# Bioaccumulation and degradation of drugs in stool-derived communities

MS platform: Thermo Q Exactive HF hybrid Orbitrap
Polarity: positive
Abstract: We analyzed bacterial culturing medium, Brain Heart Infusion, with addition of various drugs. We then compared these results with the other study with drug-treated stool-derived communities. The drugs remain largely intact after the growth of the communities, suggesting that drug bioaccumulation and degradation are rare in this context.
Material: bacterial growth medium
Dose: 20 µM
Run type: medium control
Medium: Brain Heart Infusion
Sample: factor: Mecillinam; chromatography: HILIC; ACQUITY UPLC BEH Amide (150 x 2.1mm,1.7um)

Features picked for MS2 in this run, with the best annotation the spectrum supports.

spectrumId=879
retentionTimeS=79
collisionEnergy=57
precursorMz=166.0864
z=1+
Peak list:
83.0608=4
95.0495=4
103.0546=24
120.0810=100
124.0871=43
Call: Composition C9H12NO2+; not identified further. Likely class: Carboxylic acids and derivatives. May be an in-source fragment. Confidence 1.00.
Peak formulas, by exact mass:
  120.0810: C8H10N+ loss of CH2O2
  103.0546: C8H7+ loss of CH5NO2
  95.0495: C6H7O+ loss of C3H5NO

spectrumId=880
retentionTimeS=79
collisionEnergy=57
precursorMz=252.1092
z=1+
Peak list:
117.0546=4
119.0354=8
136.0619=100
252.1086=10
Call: [M+H]+ of Deoxyadenosine (C10H13N5O3); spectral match. c1nc(N)c2ncn(C3CC(O)C(CO)O3)c2n1 Ambiguous: 5'-deoxyadenosine (CC1OC(n2cnc3c(N)ncnc32)C(O)C1O) fits too. Belongs to Nucleosides, nucleotides, and analogues / Purine nucleosides.
Peak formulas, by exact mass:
  252.1086: C10H14N5O3+ (precursor)
  136.0619: C5H6N5+
  119.0354: C5H3N4+

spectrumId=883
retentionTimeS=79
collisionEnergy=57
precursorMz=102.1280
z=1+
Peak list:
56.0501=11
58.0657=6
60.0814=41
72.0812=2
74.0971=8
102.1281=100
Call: Composition C6H16N+; not identified further. Likely class: Organonitrogen compounds. Confidence 0.99.
Peak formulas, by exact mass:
  102.1281: C6H16N+ (precursor)
  74.0971: C4H12N+ loss of C2H4
  72.0812: C4H10N+ loss of C2H6
  60.0814: C3H10N+ loss of C3H6
  58.0657: C3H8N+ loss of C3H8

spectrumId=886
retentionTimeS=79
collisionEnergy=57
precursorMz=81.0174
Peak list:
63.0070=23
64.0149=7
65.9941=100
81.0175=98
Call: No confident match or formula.

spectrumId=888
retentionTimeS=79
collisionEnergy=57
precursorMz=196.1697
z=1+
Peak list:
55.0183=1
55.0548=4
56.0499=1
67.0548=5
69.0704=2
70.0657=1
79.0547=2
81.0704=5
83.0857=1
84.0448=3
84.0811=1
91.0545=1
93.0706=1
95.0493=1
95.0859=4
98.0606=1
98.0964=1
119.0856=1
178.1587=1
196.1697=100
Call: Composition C12H22NO+; not identified further. Confidence 1.00.
Peak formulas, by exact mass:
  196.1697: C12H22NO+ (precursor)
  178.1587: C12H20N+ loss of H2O
  119.0856: C9H11+ loss of C3H11NO
  98.0964: C6H12N+ loss of C6H10O
  98.0606: C5H8NO+ loss of C7H14
  95.0859: C7H11+
  95.0493: C6H7O+
  93.0706: C7H9+
  91.0545: C7H7+
  84.0811: C5H10N+
  84.0448: C4H6NO+
  83.0857: C6H11+
  81.0704: C6H9+
  79.0547: C6H7+
  70.0657: C4H8N+
  69.0704: C5H9+
  67.0548: C5H7+
  56.0499: C3H6N+
  55.0548: C4H7+
  55.0183: C3H3O+

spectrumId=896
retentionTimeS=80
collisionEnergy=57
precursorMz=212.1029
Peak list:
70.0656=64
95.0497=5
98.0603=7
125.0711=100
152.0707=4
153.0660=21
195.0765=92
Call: Unassigned.

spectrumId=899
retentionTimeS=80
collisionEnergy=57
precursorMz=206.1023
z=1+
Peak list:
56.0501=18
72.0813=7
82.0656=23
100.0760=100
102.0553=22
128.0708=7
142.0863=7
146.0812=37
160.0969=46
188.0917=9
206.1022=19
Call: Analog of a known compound (CC(O)CNC(CO)C(=O)O); mass difference +42.0106, +C2H2O. (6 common, 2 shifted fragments) That gives C8H15NO5 ([M+H]+). The scaffold is a hypothesis.
Peak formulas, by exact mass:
  206.1022: C8H16NO5+ (precursor)
  188.0917: C8H14NO4+ loss of H2O
  160.0969: C7H14NO3+ loss of CH2O2
  146.0812: C6H12NO3+ loss of C2H4O2
  142.0863: C7H12NO2+ loss of CH2O2 + H2O
  128.0708: C6H10NO2+ loss of C2H6O3
  102.0553: C4H8NO2+
  100.0760: C5H10NO+
  82.0656: C5H8N+
  72.0813: C4H10N+
  56.0501: C3H6N+

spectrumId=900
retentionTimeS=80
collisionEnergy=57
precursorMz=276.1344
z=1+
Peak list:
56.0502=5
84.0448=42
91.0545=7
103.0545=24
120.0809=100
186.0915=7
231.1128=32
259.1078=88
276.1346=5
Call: Composition C14H18N3O3+; not identified further. Likely class: Carboxylic acids and derivatives. Confidence 1.00.
Peak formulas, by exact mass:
  276.1346: C14H18N3O3+ (precursor)
  259.1078: C14H15N2O3+ loss of NH3
  231.1128: C13H15N2O2+ loss of CH3NO
  186.0915: C12H12NO+ loss of C2H6N2O2
  120.0809: C8H10N+
  103.0545: C8H7+
  91.0545: C7H7+
  84.0448: C4H6NO+
  56.0502: C3H6N+
Chance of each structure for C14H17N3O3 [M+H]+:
  Cyclo(S-Phe-S-Gln), NC(=O)CCC1NC(=O)C(Cc2ccccc2)NC1=O (0.30)
  none of these (0.70)

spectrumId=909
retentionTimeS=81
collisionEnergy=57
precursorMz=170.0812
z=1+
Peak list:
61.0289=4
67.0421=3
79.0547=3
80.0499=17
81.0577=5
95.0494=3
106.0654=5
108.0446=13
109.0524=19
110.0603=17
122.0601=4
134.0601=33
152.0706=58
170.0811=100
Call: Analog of Ginkgotoxin (COCc1c(CO)cnc(C)c1O); mass difference -14.0157, -CH2. (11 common, 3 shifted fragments) Ion C8H12NO3+, neutral C8H11NO3. Likely change: one CH2 fewer (demethylated form or lower homolog). The scaffold is a hypothesis.
Peak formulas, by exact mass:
  170.0811: C8H12NO3+ (precursor)
  152.0706: C8H10NO2+ loss of H2O
  134.0601: C8H8NO+ loss of 2 H2O
  110.0603: C6H8NO+ loss of C2H4O2
  109.0524: C6H7NO+•
  106.0654: C7H8N+ loss of CH2O2 + H2O
  95.0494: C6H7O+ loss of C2H5NO2
  80.0499: C5H6N+ loss of C3H6O3
  79.0547: C6H7+ loss of C2H5NO3

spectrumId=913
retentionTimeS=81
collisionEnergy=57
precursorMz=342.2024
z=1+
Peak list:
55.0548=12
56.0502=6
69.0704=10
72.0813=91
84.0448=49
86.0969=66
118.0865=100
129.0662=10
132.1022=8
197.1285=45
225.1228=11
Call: Composition C16H28N3O5+; not identified further. Likely class: Polypeptides. Confidence 1.00.
Peak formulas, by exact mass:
  197.1285: C10H17N2O2+
  132.1022: C6H14NO2+
  129.0662: C5H9N2O2+
  118.0865: C5H12NO2+
  86.0969: C5H12N+
  84.0448: C4H6NO+
  72.0813: C4H10N+
  69.0704: C5H9+
  56.0502: C3H6N+
  55.0548: C4H7+
Chance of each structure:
  Glu-Ile-Val, CCC(C)C(NC(=O)C(N)CCC(=O)O)C(=O)NC(C(=O)O)C(C)C as [M+H-H2O]+ (0.11)
  CCC(C)C(NC(=O)C1CCC(=O)N1)C(=O)NC(C(=O)O)C(C)C as [M+H]+ (in silico) (0.09)
  none of these (0.80)

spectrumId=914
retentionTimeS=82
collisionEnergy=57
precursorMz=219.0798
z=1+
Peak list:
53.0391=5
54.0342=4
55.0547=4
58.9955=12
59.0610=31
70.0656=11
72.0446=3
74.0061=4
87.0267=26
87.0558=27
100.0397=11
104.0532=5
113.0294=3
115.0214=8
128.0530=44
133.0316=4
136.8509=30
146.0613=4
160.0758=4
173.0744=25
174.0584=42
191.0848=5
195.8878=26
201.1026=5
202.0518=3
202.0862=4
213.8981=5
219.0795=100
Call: C8H15N2O3S+; most likely C8H14N2O3S as [M+H]+. No structure assigned. Likely class: Carboxylic acids and derivatives. Confidence 0.83.
Peak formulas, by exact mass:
  219.0795: C8H15N2O3S+ (precursor)
  191.0848: C7H15N2O2S+ loss of CO
  174.0584: C7H12NO2S+ loss of CH3NO
  173.0744: C7H13N2OS+ loss of CH2O2
  133.0316: C5H9O2S+ loss of C3H6N2O
  128.0530: C6H10NS+ loss of C2H5NO3
  115.0214: C5H7OS+
  104.0532: C4H10NS+
  100.0397: C4H6NO2+
  87.0558: C3H7N2O+
  87.0267: C4H7S+
  74.0061: C2H4NS+
  72.0446: C3H6NO+
  70.0656: C4H8N+
  59.0610: C2H7N2+
  58.9955: C2H3S+
  55.0547: C4H7+
  54.0342: C3H4N+
  53.0391: C4H5+

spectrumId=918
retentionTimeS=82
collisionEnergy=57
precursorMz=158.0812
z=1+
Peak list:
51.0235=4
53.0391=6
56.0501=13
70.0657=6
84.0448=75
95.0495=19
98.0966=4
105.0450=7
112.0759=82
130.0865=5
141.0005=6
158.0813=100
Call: Composition C7H12NO3+; not identified further. Confidence 1.00.
Peak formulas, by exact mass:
  158.0813: C7H12NO3+ (precursor)
  130.0865: C6H12NO2+ loss of CO
  112.0759: C6H10NO+ loss of CH2O2
  95.0495: C6H7O+ loss of CH5NO2
  84.0448: C4H6NO+ loss of C3H6O2
  70.0657: C4H8N+ loss of C3H4O3
  56.0501: C3H6N+
  53.0391: C4H5+
  51.0235: C4H3+

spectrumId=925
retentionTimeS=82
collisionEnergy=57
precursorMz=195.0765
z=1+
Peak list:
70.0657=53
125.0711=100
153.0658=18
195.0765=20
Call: Composition C9H11N2O3+; not identified further. Confidence 1.00.
Peak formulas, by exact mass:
  195.0765: C9H11N2O3+ (precursor)
  153.0658: C7H9N2O2+ loss of C2H2O
  125.0711: C6H9N2O+ loss of C3H2O2
  70.0657: C4H8N+

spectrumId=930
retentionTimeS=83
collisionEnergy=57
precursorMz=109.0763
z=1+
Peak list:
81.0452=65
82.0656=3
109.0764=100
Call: Composition C6H9N2+; not identified further. Confidence 1.00.
Peak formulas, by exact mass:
  109.0764: C6H9N2+ (precursor)
  82.0656: C5H8N+ loss of HCN
  81.0452: C4H5N2+ loss of C2H4

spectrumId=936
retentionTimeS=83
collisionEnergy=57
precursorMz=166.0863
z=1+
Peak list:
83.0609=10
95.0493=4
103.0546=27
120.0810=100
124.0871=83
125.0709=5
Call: C9H11NO2, seen as [M+H]+; assigned to Phenylalanine, NC(Cc1ccccc1)C(=O)O. Likely class: Carboxylic acids and derivatives. Confidence 0.92.
Peak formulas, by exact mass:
  120.0810: C8H10N+ phenylalanine immonium
  103.0546: C8H7+ loss of CH5NO2
  95.0493: C6H7O+ loss of C3H5NO
Chance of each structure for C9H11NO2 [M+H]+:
  Phenylalanine, NC(Cc1ccccc1)C(=O)O (0.92)
  none of these (0.08)

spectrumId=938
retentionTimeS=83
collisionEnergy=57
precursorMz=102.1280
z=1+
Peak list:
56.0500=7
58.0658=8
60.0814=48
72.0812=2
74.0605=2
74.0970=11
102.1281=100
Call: Composition C6H16N+; not identified further. Confidence 1.00.
Peak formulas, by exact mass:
  102.1281: C6H16N+ (precursor)
  74.0970: C4H12N+ loss of C2H4
  72.0812: C4H10N+ loss of C2H6
  60.0814: C3H10N+ loss of C3H6
  58.0658: C3H8N+ loss of C3H8

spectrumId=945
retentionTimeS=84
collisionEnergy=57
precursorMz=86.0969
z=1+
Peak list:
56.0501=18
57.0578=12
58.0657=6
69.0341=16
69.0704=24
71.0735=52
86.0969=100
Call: Composition C5H12N+; not identified further. Confidence 1.00.
Peak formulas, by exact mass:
  86.0969: C5H12N+ (precursor)
  69.0704: C5H9+ loss of NH3
  58.0657: C3H8N+ loss of C2H4
  56.0501: C3H6N+ loss of C2H6

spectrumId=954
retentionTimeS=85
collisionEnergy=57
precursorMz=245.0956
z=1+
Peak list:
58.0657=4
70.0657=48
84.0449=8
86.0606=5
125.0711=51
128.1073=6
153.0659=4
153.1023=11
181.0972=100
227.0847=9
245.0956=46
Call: C10H17N2O3S+; most likely C10H16N2O3S as [M+H]+. No structure assigned. Confidence 0.97.
Peak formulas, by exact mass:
  245.0956: C10H17N2O3S+ (precursor)
  227.0847: C10H15N2O2S+ loss of H2O
  181.0972: C9H13N2O2+ loss of CH4OS
  153.1023: C8H13N2O+ loss of C2H4O2S
  153.0659: C7H9N2O2+ loss of C3H8OS
  128.1073: C7H14NO+
  125.0711: C6H9N2O+
  86.0606: C4H8NO+
  84.0449: C4H6NO+
  70.0657: C4H8N+
  58.0657: C3H8N+
Chance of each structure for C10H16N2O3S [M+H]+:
  Cyclo(L-Pro-OMet), C[S+]([O-])CCC1NC(=O)C2CCCN2C1=O (0.49)
  none of these (0.51)

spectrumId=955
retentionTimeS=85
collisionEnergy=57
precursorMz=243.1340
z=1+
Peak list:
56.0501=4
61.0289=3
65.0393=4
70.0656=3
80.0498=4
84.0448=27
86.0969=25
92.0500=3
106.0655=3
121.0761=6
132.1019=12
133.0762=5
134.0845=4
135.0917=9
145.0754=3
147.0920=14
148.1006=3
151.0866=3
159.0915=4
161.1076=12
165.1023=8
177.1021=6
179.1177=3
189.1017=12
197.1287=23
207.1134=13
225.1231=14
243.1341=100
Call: C11H19N2O4+; most likely C11H18N2O4 as [M+H]+. No structure assigned. Likely class: Diazines. Confidence 0.99.
Peak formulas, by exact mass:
  243.1341: C11H19N2O4+ (precursor)
  225.1231: C11H17N2O3+ loss of H2O
  207.1134: C11H15N2O2+ loss of 2 H2O
  197.1287: C10H17N2O2+ loss of CH2O2
  179.1177: C10H15N2O+ loss of CH2O2 + H2O
  177.1021: C10H13N2O+ loss of CH6O3
  165.1023: C9H13N2O+ loss of C2H6O3
  161.1076: C10H13N2+ loss of CH6O4
  159.0915: C10H11N2+ loss of CH8O4
  151.0866: C8H11N2O+ loss of C3H8O3
  147.0920: C9H11N2+ loss of C2H8O4
  135.0917: C8H11N2+
  134.0845: C8H10N2+•
  133.0762: C8H9N2+
  132.1019: C6H14NO2+
  121.0761: C7H9N2+
  106.0655: C7H8N+
  92.0500: C6H6N+
  86.0969: C5H12N+
  84.0448: C4H6NO+
  80.0498: C5H6N+
  70.0656: C4H8N+
  65.0393: C5H5+
  61.0289: C2H5O2+
  56.0501: C3H6N+

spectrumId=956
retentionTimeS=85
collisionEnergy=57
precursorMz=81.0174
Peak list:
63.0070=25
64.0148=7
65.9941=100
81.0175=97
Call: No annotation.
